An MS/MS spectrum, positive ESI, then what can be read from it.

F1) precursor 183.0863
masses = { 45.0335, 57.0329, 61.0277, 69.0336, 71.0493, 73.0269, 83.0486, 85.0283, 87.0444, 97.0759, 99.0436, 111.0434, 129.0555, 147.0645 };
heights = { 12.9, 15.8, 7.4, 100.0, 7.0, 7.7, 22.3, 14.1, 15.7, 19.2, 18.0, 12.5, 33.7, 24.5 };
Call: Formula C6H14O6, ion [M+H]+. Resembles Mannitol (OCC(O)C(O)C(O)C(O)CO) but not peak for peak; possibly an isomer. Observed at 76 s.
Annotated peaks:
  57.0329: C3H5O+
  61.0277: C2H5O2+
  69.0336: C4H5O+
  71.0493: C4H7O+
  83.0486: C5H7O+
  85.0283: C4H5O2+ (loss of C2H10O4)
  87.0444: C4H7O2+ (loss of C2H8O4)
  99.0436: C5H7O2+ (loss of CH8O4)
  111.0434: C6H7O2+ (loss of H8O4)
  129.0555: C6H9O3+ (loss of 3 H2O)
  147.0645: C6H11O4+ (loss of 2 H2O)

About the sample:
Organism or sample type: Penicillium atrosanguineum
Acquired on: 6545 Q-TOF LC/MS
Preparation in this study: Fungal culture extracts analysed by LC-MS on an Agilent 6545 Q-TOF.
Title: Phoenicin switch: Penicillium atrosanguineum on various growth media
